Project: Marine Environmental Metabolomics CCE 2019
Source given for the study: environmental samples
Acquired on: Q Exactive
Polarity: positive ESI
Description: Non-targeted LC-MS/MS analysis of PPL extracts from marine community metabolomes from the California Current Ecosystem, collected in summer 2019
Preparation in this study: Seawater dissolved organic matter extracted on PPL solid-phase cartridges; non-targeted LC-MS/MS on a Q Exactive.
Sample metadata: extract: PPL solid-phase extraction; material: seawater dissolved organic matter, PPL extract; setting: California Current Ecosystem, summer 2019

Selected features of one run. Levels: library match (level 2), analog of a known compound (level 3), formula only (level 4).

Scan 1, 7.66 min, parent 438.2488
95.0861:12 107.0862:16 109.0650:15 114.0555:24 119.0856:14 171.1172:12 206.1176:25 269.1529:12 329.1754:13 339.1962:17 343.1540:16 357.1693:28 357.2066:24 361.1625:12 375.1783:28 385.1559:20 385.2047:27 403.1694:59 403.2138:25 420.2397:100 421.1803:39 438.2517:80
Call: Composition C23H36NO7+; not identified further. Estimated probability 0.96.

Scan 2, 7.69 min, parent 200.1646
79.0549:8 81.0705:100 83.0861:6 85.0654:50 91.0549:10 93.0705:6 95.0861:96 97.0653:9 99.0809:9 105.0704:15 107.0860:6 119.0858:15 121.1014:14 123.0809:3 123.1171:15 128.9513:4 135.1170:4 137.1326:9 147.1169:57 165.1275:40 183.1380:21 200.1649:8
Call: Composition C11H22NO2+; not identified further. Estimated probability 0.96.

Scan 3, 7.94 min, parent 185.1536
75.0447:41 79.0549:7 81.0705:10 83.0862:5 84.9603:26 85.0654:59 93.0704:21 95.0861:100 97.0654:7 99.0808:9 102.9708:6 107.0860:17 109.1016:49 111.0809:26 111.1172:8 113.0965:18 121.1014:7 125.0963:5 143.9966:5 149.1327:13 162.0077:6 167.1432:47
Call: C11H21O2+; most likely C11H20O2 as [M+H]+. No structure assigned. Estimated probability 0.86.

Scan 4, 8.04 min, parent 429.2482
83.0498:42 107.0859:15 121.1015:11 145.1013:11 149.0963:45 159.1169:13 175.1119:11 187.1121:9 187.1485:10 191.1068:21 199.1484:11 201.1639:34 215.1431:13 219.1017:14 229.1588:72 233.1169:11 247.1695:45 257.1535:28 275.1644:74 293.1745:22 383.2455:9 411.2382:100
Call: Composition C22H37O8+; not identified further. Estimated probability 0.99.

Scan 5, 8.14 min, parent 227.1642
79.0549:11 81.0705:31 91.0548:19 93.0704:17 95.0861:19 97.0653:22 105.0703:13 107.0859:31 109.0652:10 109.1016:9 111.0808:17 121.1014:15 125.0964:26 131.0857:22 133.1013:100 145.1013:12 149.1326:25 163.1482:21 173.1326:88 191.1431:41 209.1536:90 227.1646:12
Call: Composition C13H23O3+; not identified further. Estimated probability 1.00.

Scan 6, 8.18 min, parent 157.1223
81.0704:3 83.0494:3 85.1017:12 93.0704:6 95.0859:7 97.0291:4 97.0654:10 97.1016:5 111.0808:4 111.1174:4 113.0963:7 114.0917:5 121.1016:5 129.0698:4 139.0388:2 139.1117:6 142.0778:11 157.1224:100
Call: Composition C9H17O2+; not identified further. Estimated probability 1.00.

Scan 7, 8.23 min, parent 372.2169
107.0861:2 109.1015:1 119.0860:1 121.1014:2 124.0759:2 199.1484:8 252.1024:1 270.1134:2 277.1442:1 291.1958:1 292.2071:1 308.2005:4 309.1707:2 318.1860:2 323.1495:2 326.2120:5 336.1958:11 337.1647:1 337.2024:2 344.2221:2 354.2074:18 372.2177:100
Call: Composition C22H30NO4+; not identified further. Estimated probability 1.00.

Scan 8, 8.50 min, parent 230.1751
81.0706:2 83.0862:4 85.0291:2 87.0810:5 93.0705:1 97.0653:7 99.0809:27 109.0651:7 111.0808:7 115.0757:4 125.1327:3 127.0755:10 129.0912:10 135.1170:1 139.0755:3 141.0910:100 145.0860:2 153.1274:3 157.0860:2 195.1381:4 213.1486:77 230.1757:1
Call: C12H24NO3+; most likely C12H20O3 as [M+NH4]+. No structure assigned. Estimated probability 0.94.

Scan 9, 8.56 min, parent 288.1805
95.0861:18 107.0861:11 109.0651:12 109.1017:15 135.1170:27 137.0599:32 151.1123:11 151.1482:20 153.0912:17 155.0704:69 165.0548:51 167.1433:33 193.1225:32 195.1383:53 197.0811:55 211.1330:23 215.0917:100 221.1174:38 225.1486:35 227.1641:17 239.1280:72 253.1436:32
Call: C14H26NO5+; most likely C14H22O5 as [M+NH4]+. No structure assigned. Estimated probability 0.95.

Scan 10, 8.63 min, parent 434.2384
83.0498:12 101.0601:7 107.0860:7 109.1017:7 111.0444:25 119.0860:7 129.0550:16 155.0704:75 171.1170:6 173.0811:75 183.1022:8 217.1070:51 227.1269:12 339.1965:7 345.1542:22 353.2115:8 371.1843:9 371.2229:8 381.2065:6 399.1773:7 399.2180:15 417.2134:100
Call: C20H36NO9+; most likely C20H32O9 as [M+NH4]+. No structure assigned. Estimated probability 0.93.
Candidates for C20H32O9 [M+NH4]+, with the chance of each: O=C1CCCCC(=O)OCCOCCOC(=O)CCCCC(=O)OCCCCO1 (in silico), p=0.15; not listed, p=0.85

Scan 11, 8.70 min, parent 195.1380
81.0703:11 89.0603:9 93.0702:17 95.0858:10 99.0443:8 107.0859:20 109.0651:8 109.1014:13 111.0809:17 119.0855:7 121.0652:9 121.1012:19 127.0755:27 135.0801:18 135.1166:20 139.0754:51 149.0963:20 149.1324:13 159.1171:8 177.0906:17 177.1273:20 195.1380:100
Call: Composition C12H19O2+; not identified further. Estimated probability 1.00.

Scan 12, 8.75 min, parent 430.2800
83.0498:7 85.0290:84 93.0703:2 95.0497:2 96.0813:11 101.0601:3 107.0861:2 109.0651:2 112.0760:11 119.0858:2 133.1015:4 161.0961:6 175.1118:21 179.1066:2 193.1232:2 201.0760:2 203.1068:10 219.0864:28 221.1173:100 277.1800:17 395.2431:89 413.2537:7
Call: Composition C22H40NO7+; not identified further. Estimated probability 0.91.

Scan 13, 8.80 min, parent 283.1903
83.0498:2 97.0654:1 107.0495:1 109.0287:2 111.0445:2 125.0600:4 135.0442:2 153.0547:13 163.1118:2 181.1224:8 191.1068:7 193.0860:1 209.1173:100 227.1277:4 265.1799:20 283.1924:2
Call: C16H27O4+; most likely C16H26O4 as [M+H]+. No structure assigned. Estimated probability 0.94.

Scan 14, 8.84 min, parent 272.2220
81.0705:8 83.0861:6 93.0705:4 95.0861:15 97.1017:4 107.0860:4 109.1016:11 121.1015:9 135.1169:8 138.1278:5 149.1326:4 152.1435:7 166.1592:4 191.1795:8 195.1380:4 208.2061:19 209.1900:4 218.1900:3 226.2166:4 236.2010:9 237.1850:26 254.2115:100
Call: C15H30NO3+; most likely C15H29NO3 as [M+H]+. No structure assigned. Estimated probability 0.98.
Candidates for C15H29NO3 [M+H]+, with the chance of each: 15-amino-15-oxopentadecanoic acid, NC(=O)CCCCCCCCCCCCCC(=O)O (in silico), p=0.16; not listed, p=0.84

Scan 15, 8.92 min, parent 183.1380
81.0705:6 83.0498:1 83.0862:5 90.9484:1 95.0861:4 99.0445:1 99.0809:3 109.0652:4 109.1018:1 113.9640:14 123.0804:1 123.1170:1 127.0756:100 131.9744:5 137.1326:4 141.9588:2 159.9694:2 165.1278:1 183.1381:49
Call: Composition C11H19O2+; not identified further. Estimated probability 1.00.

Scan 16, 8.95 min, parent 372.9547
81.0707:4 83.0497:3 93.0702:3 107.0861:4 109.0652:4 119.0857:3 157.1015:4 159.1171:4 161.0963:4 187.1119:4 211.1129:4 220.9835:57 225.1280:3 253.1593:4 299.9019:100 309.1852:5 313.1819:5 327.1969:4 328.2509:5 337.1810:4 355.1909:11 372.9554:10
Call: C13H15Br2N2O+; most likely C13H14Br2N2O as [M+H]+. No structure assigned. Likely class: Indoles and derivatives. Estimated probability 0.96.

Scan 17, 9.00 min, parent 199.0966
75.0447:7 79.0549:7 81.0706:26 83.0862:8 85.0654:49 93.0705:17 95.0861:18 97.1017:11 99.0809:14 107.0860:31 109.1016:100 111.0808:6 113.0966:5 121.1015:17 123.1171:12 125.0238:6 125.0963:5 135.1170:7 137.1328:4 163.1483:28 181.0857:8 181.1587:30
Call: Best ion formula, uncertain: C10H15O4+. Estimated probability 0.87.

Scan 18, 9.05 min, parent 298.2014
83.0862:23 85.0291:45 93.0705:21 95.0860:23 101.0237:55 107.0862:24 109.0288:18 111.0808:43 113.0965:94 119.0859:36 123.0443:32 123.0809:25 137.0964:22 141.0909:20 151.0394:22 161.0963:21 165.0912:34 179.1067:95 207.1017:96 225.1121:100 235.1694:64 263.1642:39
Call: C16H28NO4+; most likely C16H24O4 as [M+NH4]+. No structure assigned. Estimated probability 0.93.

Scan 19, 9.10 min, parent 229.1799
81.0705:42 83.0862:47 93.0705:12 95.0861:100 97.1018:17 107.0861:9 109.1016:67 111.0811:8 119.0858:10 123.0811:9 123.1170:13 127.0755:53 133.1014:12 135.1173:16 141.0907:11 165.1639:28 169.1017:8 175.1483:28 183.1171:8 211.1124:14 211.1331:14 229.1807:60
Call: C13H25O3+; most likely C13H24O3 as [M+H]+. No structure assigned. Estimated probability 0.86.
Candidates for C13H24O3 [M+H]+, with the chance of each: 12-keto tridecanoic acid, CC(=O)CCCCCCCCCCC(=O)O, p=0.15; not listed, p=0.85

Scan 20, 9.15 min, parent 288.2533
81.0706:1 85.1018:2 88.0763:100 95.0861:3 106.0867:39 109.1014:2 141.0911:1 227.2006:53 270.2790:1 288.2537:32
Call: Putatively Lauryl diethanolamide (C16H33NO3, [M+H]+): C(CCCCC)CCCCCC(=O)N(CCO)CCO Branching and double-bond position are not determined by this spectrum. Belongs to Lipids and lipid-like molecules / Fatty Acyls.

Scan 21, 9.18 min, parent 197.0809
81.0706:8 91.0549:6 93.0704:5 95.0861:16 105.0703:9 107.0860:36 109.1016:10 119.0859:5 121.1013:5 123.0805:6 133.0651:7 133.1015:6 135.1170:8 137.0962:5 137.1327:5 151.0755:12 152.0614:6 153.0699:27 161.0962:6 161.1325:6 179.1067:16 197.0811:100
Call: Composition C10H13O4+; not identified further. Estimated probability 1.00.

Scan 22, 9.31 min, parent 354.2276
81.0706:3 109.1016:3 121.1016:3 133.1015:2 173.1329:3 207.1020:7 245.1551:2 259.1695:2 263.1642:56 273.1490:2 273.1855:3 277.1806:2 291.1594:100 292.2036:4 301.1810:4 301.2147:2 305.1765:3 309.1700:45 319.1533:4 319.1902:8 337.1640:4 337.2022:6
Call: Composition C19H32NO5+; not identified further. Estimated probability 1.00.

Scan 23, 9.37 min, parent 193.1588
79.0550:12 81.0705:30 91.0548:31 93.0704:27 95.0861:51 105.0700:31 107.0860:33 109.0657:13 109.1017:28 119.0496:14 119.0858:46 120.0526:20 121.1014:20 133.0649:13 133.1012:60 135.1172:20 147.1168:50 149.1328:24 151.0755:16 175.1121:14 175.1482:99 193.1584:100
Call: Composition C13H21O+; not identified further. Possibly formed in the source. Estimated probability 1.00.

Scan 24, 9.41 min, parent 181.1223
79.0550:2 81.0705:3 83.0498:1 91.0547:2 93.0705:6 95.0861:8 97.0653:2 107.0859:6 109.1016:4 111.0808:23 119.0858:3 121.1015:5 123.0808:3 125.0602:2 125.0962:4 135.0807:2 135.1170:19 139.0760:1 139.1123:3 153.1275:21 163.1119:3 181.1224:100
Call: Composition C11H17O2+; not identified further. Estimated probability 1.00.

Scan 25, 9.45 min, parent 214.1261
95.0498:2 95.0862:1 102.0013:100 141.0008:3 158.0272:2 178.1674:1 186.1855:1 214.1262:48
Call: Octhilinone, CCCCCCCCn1sccc1=O; C11H19NOS, [M+H]+. No standard was run. Estimated probability 0.97.
Candidates for C11H19NOS [M+H]+, with the chance of each: Octhilinone, CCCCCCCCn1sccc1=O, p=0.97; not listed, p=0.03
